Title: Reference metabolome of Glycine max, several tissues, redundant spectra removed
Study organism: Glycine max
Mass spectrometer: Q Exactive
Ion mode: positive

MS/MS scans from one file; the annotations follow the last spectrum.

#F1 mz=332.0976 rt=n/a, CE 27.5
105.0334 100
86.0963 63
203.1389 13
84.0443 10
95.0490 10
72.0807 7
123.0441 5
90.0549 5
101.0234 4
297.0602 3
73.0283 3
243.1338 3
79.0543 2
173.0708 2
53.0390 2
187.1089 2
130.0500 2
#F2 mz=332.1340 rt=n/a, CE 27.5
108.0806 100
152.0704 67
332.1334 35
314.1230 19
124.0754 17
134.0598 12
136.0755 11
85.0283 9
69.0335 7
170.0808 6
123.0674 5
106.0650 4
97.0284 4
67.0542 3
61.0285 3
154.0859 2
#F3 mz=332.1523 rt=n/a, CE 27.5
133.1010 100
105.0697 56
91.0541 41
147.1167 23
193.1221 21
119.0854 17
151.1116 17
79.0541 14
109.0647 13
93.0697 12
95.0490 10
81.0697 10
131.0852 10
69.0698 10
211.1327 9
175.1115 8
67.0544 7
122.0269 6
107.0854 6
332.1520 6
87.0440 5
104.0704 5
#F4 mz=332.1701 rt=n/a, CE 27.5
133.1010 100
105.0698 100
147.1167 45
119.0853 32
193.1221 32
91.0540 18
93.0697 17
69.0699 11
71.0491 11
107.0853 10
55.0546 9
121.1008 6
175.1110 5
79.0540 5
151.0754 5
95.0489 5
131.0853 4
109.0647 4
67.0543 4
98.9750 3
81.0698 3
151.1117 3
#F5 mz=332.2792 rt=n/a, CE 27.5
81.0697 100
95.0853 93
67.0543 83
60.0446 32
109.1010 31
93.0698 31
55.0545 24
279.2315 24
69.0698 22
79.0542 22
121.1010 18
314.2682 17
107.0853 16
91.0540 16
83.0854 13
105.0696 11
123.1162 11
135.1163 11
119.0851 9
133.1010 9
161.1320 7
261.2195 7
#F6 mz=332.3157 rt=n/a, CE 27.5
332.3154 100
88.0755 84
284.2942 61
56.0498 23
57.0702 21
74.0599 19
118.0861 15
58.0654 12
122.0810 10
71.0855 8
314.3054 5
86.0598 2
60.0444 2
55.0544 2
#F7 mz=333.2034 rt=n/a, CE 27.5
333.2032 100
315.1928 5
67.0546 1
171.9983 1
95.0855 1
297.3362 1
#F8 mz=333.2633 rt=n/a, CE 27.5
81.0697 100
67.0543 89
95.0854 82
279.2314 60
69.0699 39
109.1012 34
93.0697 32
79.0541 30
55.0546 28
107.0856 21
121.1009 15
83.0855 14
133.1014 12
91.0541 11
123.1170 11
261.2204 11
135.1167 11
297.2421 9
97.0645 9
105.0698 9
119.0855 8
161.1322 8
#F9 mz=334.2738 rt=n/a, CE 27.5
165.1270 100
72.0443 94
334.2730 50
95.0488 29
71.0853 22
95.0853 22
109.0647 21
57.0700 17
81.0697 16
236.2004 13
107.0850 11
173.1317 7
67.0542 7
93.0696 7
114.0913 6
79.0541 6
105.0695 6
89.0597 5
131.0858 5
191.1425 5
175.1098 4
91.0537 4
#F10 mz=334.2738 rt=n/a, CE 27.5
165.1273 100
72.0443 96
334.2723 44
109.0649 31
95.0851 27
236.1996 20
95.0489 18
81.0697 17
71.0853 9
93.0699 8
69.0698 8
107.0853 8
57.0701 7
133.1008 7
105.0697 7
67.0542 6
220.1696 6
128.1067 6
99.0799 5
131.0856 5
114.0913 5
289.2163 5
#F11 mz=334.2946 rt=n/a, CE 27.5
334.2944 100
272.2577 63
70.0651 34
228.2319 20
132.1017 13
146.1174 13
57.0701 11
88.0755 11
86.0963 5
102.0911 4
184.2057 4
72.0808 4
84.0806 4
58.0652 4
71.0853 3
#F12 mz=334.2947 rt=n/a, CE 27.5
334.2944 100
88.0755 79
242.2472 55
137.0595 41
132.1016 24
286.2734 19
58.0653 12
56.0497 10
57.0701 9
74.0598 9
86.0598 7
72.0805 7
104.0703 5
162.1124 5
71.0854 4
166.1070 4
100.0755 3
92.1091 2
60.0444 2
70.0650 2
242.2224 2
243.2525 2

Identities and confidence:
F1 (332.0976): The ion is C13H18NO9+. Class: Organooxygen compounds.
Peaks:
  m/z 123.0441 C7H7O2+
  m/z 105.0334 C7H5O+
  m/z 95.0490 C6H7O+
F2 (332.1340): The ion is C14H22NO8+. Class: Pyridines and derivatives.
Peaks:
  m/z 332.1334 precursor
  m/z 314.1230 C14H20NO7+ (H2O lost)
  m/z 170.0808 C8H12NO3+ (C6H10O5 lost)
  m/z 152.0704 C8H10NO2+ (C6H12O6 lost)
  m/z 136.0755 C8H10NO+ (C6H12O7 lost)
  m/z 134.0598 C8H8NO+ (C6H14O7 lost)
  m/z 124.0754 C7H10NO+
  m/z 108.0806 C7H10N+
  m/z 106.0650 C7H8N+
  m/z 97.0284 C5H5O2+
  m/z 85.0283 C4H5O2+
  m/z 69.0335 C4H5O+
F3 (332.1523): The ion is C15H26NO5S+. Estimated probability 0.99.
Peaks:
  m/z 332.1520 precursor
  m/z 211.1327 C12H19O3+ (C3H7NO2S lost)
  m/z 193.1221 C12H17O2+ (C3H9NO3S lost)
  m/z 175.1115 C12H15O+ (C3H11NO4S lost)
  m/z 151.1116 C10H15O+ (C5H11NO4S lost)
  m/z 147.1167 C11H15+ (C4H11NO5S lost)
  m/z 133.1010 C10H13+ (C5H13NO5S lost)
  m/z 131.0852 C10H11+
  m/z 122.0269 C3H8NO2S+
  m/z 119.0854 C9H11+
  m/z 109.0647 C7H9O+
  m/z 107.0854 C8H11+
  m/z 105.0697 C8H9+
  m/z 104.0704 C4H10NO2+
  m/z 95.0490 C6H7O+
  m/z 93.0697 C7H9+
  m/z 91.0541 C7H7+
  m/z 87.0440 C4H7O2+
  m/z 81.0697 C6H9+
  m/z 79.0541 C6H7+
  m/z 69.0698 C5H9+
  m/z 67.0544 C5H7+
F4 (332.1701): Ion C15H26NO7+; neutral C15H22O7, RDBE 5; structure open.
Peaks:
  m/z 193.1221 C12H17O2+ (C3H9NO5 lost)
  m/z 175.1110 C12H15O+ (C3H11NO6 lost)
  m/z 151.0754 C9H11O2+ (C6H15NO5 lost)
  m/z 147.1167 C11H15+ (C4H11NO7 lost)
  m/z 133.1010 C10H13+ (C5H13NO7 lost)
  m/z 131.0853 C10H11+
  m/z 121.1008 C9H13+
  m/z 119.0853 C9H11+
  m/z 109.0647 C7H9O+
  m/z 107.0853 C8H11+
  m/z 105.0698 C8H9+
  m/z 95.0489 C6H7O+
  m/z 93.0697 C7H9+
  m/z 91.0540 C7H7+
  m/z 79.0540 C6H7+
  m/z 71.0491 C4H7O+
  m/z 69.0699 C5H9+
  m/z 55.0546 C4H7+
F5 (332.2792): The ion is C18H38NO4+. Estimated probability 1.00.
Peaks:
  m/z 314.2682 C18H36NO3+ (H2O lost)
  m/z 279.2315 C18H31O2+ (2 H2O + NH3 lost)
  m/z 161.1320 C12H17+ (C6H21NO4 lost)
  m/z 135.1163 C10H15+ (C8H23NO4 lost)
  m/z 133.1010 C10H13+ (C8H25NO4 lost)
  m/z 123.1162 C9H15+
  m/z 121.1010 C9H13+
  m/z 119.0851 C9H11+
  m/z 109.1010 C8H13+
  m/z 107.0853 C8H11+
  m/z 105.0696 C8H9+
  m/z 95.0853 C7H11+
  m/z 93.0698 C7H9+
  m/z 91.0540 C7H7+
  m/z 83.0854 C6H11+
  m/z 81.0697 C6H9+
  m/z 79.0542 C6H7+
  m/z 69.0698 C5H9+
  m/z 67.0543 C5H7+
  m/z 55.0545 C4H7+
F6 (332.3157): The ion is C19H42NO3+. Class: Organonitrogen compounds. Estimated probability 0.97.
Peaks:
  m/z 332.3154 precursor
  m/z 314.3054 C19H40NO2+ (H2O lost)
  m/z 284.2942 C18H38NO+ (CH4O2 lost)
  m/z 122.0810 C4H12NO3+
  m/z 118.0861 C5H12NO2+
  m/z 88.0755 C4H10NO+
  m/z 74.0599 C3H8NO+
  m/z 71.0855 C5H11+
  m/z 58.0654 C3H8N+
  m/z 57.0702 C4H9+
  m/z 56.0498 C3H6N+
F7 (333.2034): The ion is C18H30NaO4+.
Chance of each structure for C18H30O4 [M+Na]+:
  CC(C)=CCCC(C)=CCC1CC(O)C(CC(C)O)C(=O)O1: 0.08
  something else: 0.92
Peaks:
  m/z 333.2032 precursor
  m/z 315.1928 C18H28NaO3+ (H2O lost)
  m/z 95.0855 C7H11+
  m/z 67.0546 C5H7+
F8 (333.2633): Ion C18H37O5+, likely [M+H]+ of C18H36O5; structure open. Class: Fatty Acyls. Estimated probability 0.98.
Chance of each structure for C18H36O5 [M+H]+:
  CCCCCC(O)C(O)CC(O)CCCCCCCCC(=O)O (in silico): 0.05
  9,10,13-trihydroxystearic acid, CCCCCC(O)CCC(O)C(O)CCCCCCCC(=O)O: 0.04
  9,12,13-trihydroxyoctadecanoic acid, CCCCCC(O)C(O)CCC(O)CCCCCCCC(=O)O (in silico): 0.03
  something else: 0.88
Peaks:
  m/z 297.2421 C18H33O3+ (2 H2O lost)
  m/z 279.2314 C18H31O2+ (3 H2O lost)
  m/z 261.2204 C18H29O+ (H8O4 lost)
  m/z 161.1322 C12H17+ (C6H20O5 lost)
  m/z 135.1167 C10H15+ (C8H22O5 lost)
  m/z 133.1014 C10H13+
  m/z 123.1170 C9H15+
  m/z 121.1009 C9H13+
  m/z 119.0855 C9H11+
  m/z 109.1012 C8H13+
  m/z 107.0856 C8H11+
  m/z 105.0698 C8H9+
  m/z 97.0645 C6H9O+
  m/z 95.0854 C7H11+
  m/z 93.0697 C7H9+
  m/z 91.0541 C7H7+
  m/z 83.0855 C6H11+
  m/z 81.0697 C6H9+
  m/z 79.0541 C6H7+
  m/z 69.0699 C5H9+
  m/z 67.0543 C5H7+
  m/z 55.0546 C4H7+
F9 (334.2738): The ion is C21H36NO2+.
Peaks:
  m/z 334.2730 precursor
  m/z 236.2004 C15H26NO+ (C6H10O lost)
  m/z 191.1425 C13H19O+ (C8H17NO lost)
  m/z 173.1317 C13H17+ (C8H19NO2 lost)
  m/z 165.1270 C11H17O+ (C10H19NO lost)
  m/z 131.0858 C10H11+
  m/z 114.0913 C6H12NO+
  m/z 109.0647 C7H9O+
  m/z 107.0850 C8H11+
  m/z 105.0695 C8H9+
  m/z 95.0853 C7H11+
  m/z 95.0488 C6H7O+
  m/z 93.0696 C7H9+
  m/z 81.0697 C6H9+
  m/z 79.0541 C6H7+
  m/z 72.0443 C3H6NO+
  m/z 71.0853 C5H11+
  m/z 67.0542 C5H7+
  m/z 57.0700 C4H9+
F10 (334.2738): The ion is C21H36NO2+. Estimated probability 0.97.
Peaks:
  m/z 334.2723 precursor
  m/z 289.2163 C19H29O2+ (C2H7N lost)
  m/z 236.1996 C15H26NO+ (C6H10O lost)
  m/z 220.1696 C14H22NO+ (C7H14O lost)
  m/z 165.1273 C11H17O+ (C10H19NO lost)
  m/z 133.1008 C10H13+
  m/z 131.0856 C10H11+
  m/z 128.1067 C7H14NO+
  m/z 114.0913 C6H12NO+
  m/z 109.0649 C7H9O+
  m/z 107.0853 C8H11+
  m/z 105.0697 C8H9+
  m/z 99.0799 C6H11O+
  m/z 95.0851 C7H11+
  m/z 95.0489 C6H7O+
  m/z 93.0699 C7H9+
  m/z 81.0697 C6H9+
  m/z 72.0443 C3H6NO+
  m/z 71.0853 C5H11+
  m/z 69.0698 C5H9+
  m/z 67.0542 C5H7+
  m/z 57.0701 C4H9+
F11 (334.2946): The ion is C18H40NO4+. Class: Organonitrogen compounds.
Peaks:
  m/z 334.2944 precursor
  m/z 272.2577 C16H34NO2+ (C2H6O2 lost)
  m/z 228.2319 C14H30NO+ (C4H10O3 lost)
  m/z 184.2057 C12H26N+ (C6H14O4 lost)
  m/z 146.1174 C7H16NO2+ (C11H24O2 lost)
  m/z 132.1017 C6H14NO2+
  m/z 102.0911 C5H12NO+
  m/z 88.0755 C4H10NO+
  m/z 86.0963 C5H12N+
  m/z 84.0806 C5H10N+
  m/z 72.0808 C4H10N+
  m/z 71.0853 C5H11+
  m/z 70.0651 C4H8N+
  m/z 58.0652 C3H8N+
  m/z 57.0701 C4H9+
F12 (334.2947): The ion is C18H40NO4+. Estimated probability 0.99.
Peaks:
  m/z 334.2944 precursor
  m/z 286.2734 C17H36NO2+ (CH4O2 lost)
  m/z 242.2472 C15H32NO+ (C3H8O3 lost)
  m/z 166.1070 C6H16NO4+ (C12H24 lost)
  m/z 162.1124 C7H16NO3+ (C11H24O lost)
  m/z 132.1016 C6H14NO2+
  m/z 104.0703 C4H10NO2+
  m/z 100.0755 C5H10NO+
  m/z 88.0755 C4H10NO+
  m/z 86.0598 C4H8NO+
  m/z 74.0598 C3H8NO+
  m/z 72.0805 C4H10N+
  m/z 71.0854 C5H11+
  m/z 58.0653 C3H8N+
  m/z 57.0701 C4H9+
  m/z 56.0497 C3H6N+
